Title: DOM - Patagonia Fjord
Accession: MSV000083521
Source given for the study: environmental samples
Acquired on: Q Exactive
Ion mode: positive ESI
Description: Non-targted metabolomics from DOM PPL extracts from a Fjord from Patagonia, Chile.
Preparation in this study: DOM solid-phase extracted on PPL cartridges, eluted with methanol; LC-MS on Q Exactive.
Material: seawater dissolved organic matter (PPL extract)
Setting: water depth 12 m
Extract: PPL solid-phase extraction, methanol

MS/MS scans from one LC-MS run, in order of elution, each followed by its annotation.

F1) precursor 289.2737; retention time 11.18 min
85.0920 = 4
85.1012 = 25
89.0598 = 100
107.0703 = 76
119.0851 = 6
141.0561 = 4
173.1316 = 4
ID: C17H37O3+; most likely C17H36O3 as [M+H]+. No structure assigned. Confidence 0.96.
Chance of each structure for C17H36O3 [M+H]+: 2-(2-tridecoxyethoxy)ethanol, CCCCCCCCCCCCCOCCOCCO: 0.39; 2-[2-(11-methyldodecoxy)ethoxy]ethanol, CC(C)CCCCCCCCCCOCCOCCO: 0.04; none of these: 0.57

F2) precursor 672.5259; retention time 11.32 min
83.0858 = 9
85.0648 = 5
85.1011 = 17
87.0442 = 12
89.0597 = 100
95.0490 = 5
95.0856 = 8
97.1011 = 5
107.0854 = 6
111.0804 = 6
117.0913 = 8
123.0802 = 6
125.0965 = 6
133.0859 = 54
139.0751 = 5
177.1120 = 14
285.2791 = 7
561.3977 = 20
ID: C34H74NO11+; most likely C34H70O11 as [M+NH4]+. No structure assigned. Confidence 0.94.
Chance of each structure for C34H70O11 [M+NH4]+: CCCCCCCCCCCCCCOCCOCCOCCOCCOCCOCCOCCOCCOCCOCCO: 0.50; none of these: 0.50

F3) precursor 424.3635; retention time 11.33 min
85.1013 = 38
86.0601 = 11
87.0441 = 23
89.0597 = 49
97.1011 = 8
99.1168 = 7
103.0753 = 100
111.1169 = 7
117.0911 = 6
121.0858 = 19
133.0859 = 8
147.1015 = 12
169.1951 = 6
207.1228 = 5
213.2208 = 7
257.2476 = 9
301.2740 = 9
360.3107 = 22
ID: The ion is C22H50NO6+. Likely class: Organooxygen compounds. Confidence 1.00.

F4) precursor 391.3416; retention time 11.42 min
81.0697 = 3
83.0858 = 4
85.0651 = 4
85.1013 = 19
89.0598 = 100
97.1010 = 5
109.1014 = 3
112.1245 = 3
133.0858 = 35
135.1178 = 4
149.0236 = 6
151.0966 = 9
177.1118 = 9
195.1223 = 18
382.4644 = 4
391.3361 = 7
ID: The ion is C22H47O5+. Likely class: Organooxygen compounds. May be an in-source fragment. Confidence 1.00.

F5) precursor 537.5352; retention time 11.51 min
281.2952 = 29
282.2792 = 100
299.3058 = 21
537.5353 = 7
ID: C34H69N2O2+; most likely C34H68N2O2 as [M+H]+. No structure assigned. Likely class: Fatty Acyls. Confidence 0.99.
Chance of each structure for C34H68N2O2 [M+H]+: N-[2-(hexadecanoylamino)ethyl]hexadecanamide, CCCCCCCCCCCCCCCC(=O)NCCNC(=O)CCCCCCCCCCCCCCC: 0.55; 2-hexyl-N-[2-(2-hexyldecanoylamino)ethyl]decanamide, CCCCCCCCC(CCCCCC)C(=O)NCCNC(=O)C(CCCCCC)CCCCCCCC: 0.04; none of these: 0.41

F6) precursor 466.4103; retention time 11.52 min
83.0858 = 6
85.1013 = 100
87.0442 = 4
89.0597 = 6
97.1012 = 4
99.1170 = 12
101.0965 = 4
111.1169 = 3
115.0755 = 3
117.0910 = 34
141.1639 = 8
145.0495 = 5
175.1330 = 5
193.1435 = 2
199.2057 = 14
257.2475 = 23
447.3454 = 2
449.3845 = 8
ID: C25H56NO6+; most likely C25H52O6 as [M+NH4]+. No structure assigned. Likely class: Organooxygen compounds. Confidence 0.97.
Chance of each structure for C25H52O6 [M+NH4]+: CCCCCCCCCCOCC(C)OCC(C)OCC(C)OCC(C)OCC(C)O (in silico): 0.19; CCCCCCCCCCOC(C)COC(C)COC(C)COC(C)COC(C)CO: 0.04; none of these: 0.77

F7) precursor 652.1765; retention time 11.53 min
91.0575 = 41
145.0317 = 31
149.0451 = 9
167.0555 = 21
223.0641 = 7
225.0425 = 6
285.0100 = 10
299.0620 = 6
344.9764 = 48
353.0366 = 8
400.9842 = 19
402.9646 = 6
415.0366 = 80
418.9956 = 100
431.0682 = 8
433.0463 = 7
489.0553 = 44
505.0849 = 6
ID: No confident match or formula.

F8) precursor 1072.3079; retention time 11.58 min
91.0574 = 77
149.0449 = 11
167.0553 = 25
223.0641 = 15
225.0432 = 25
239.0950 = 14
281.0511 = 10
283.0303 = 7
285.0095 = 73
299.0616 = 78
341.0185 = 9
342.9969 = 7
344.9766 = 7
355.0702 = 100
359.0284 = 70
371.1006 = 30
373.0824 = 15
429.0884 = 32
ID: No confident match or formula.

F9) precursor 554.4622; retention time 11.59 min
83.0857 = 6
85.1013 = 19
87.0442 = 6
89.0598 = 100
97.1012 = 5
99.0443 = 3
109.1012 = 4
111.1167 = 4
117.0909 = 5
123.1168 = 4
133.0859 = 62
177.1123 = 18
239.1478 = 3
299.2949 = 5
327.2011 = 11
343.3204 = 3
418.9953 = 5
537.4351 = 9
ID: C29H64NO8+; most likely C29H60O8 as [M+NH4]+. No structure assigned. Likely class: Organooxygen compounds. Confidence 0.97.
Chance of each structure for C29H60O8 [M+NH4]+: CCCCCCCCCCCCCCCOCCOCCOCCOCCOCCOCCOCCO: 0.48; none of these: 0.52

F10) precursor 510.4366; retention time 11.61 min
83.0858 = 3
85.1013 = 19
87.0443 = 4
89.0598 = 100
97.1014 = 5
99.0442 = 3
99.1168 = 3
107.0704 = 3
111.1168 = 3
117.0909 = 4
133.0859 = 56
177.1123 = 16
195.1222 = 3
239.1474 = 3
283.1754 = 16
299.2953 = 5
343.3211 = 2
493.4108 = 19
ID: C27H60NO7+; most likely C27H56O7 as [M+NH4]+. No structure assigned. Likely class: Organooxygen compounds. Confidence 0.98.
Chance of each structure for C27H56O7 [M+NH4]+: CCCCCCCCCCCCCCCOCCOCCOCCOCCOCCOCCO: 0.50; none of these: 0.50

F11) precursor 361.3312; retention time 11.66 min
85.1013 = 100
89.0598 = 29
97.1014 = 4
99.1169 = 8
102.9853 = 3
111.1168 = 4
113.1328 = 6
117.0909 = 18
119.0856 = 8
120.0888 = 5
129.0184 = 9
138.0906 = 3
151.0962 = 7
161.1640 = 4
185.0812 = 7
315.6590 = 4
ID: The ion is C21H45O4+. Likely class: Organooxygen compounds. Confidence 1.00.

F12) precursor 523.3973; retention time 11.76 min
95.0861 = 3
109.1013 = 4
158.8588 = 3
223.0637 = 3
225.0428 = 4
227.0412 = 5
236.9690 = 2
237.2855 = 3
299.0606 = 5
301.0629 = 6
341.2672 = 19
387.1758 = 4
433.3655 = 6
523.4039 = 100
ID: Unassigned.

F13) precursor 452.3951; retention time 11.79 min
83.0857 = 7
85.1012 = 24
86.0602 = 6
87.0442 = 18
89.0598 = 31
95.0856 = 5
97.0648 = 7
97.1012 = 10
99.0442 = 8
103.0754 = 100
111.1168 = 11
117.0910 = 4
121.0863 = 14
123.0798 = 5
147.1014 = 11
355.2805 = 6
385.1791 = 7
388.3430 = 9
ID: C24H54NO6+; most likely C24H50O6 as [M+NH4]+. No structure assigned. Confidence 0.97.

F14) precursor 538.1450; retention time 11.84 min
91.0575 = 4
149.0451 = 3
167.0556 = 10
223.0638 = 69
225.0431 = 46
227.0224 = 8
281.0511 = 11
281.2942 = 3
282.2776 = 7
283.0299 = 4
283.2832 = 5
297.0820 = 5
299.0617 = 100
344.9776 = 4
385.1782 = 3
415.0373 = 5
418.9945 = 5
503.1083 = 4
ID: No confident match or formula.

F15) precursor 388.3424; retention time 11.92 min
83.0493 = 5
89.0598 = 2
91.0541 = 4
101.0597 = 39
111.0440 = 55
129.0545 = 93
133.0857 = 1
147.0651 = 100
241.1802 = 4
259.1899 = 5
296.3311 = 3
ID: The ion is C22H46NO4+. Likely class: Fatty Acyls. Confidence 1.00.

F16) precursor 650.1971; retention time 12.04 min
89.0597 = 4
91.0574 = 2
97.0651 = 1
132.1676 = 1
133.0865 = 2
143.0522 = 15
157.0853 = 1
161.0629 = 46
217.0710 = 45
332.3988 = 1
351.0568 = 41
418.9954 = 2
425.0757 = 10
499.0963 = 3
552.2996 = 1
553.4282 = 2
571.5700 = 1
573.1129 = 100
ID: Unknown.

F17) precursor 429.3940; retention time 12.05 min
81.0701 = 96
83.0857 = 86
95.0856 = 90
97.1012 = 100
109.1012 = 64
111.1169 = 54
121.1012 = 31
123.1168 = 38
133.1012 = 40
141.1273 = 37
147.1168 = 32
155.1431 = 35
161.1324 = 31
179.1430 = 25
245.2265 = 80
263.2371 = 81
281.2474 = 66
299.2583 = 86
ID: C26H53O4+; most likely C26H52O4 as [M+H]+. No structure assigned. Likely class: Fatty Acyls. Confidence 0.99.

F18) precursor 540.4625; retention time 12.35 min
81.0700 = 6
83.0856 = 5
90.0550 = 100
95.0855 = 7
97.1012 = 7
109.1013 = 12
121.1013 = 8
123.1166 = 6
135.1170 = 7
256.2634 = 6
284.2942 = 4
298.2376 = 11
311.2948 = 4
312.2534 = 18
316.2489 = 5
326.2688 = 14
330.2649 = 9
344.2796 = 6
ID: The ion is C32H62NO5+. Confidence 1.00.

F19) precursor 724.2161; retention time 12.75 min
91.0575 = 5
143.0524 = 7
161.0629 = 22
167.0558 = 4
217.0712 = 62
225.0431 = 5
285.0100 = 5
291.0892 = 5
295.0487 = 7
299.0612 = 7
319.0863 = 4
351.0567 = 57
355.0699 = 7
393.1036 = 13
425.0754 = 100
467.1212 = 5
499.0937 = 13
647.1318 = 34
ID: Unassigned.

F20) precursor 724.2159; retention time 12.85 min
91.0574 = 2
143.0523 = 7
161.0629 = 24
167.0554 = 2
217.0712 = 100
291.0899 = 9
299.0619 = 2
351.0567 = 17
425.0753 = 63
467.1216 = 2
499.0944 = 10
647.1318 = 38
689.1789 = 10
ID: Unknown.

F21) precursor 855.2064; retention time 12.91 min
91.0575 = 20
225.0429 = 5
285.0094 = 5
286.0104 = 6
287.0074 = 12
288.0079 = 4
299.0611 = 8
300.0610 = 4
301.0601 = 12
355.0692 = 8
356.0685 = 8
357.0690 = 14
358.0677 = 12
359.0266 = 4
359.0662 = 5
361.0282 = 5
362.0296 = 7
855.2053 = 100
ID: No annotation.

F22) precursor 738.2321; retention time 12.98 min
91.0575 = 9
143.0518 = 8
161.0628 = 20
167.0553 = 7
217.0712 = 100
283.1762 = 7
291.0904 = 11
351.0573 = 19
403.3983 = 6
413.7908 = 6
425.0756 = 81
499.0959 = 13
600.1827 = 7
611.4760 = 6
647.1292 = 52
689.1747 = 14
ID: No annotation.

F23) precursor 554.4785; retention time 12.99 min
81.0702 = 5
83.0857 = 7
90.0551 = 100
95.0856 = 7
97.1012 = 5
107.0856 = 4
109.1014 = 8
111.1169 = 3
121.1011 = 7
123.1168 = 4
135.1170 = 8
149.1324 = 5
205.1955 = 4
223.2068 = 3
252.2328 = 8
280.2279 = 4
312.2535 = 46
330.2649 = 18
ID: The ion is C33H64NO5+. Likely class: Carboxylic acids and derivatives. Confidence 1.00.

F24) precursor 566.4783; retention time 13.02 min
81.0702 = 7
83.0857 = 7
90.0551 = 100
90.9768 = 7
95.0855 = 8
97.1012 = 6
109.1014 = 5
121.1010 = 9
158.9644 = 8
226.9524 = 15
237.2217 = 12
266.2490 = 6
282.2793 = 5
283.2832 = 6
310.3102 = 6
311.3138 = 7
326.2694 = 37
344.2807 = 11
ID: C34H64NO5+; most likely C34H63NO5 as [M+H]+. No structure assigned. Likely class: Carboxylic acids and derivatives. Confidence 0.97.
Chance of each structure for C34H63NO5 [M+H]+: COC(=O)CNC(=O)CC(CCCCCCCCCCC(C)C)OC(=O)CCC=CCCCCCCCC(C)C (in silico): 0.14; none of these: 0.86

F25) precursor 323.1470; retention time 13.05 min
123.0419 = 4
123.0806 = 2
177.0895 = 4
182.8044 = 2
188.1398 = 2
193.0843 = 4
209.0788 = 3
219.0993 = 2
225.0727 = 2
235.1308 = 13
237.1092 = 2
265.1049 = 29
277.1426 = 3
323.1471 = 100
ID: C15H24NaO6+; most likely C15H24O6 as [M+Na]+. No structure assigned. Confidence 0.97.

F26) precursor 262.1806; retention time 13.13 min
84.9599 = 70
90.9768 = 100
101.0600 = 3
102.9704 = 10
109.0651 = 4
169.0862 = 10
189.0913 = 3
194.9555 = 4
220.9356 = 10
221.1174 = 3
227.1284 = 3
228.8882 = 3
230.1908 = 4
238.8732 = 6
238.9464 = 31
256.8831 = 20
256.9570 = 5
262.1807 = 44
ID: No annotation.

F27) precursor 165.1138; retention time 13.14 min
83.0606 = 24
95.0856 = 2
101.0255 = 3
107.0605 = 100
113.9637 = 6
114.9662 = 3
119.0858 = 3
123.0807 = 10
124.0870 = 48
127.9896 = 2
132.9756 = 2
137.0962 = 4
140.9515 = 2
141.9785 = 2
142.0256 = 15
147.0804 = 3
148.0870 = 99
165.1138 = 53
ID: The ion is C8H13N4+. Confidence 1.00.
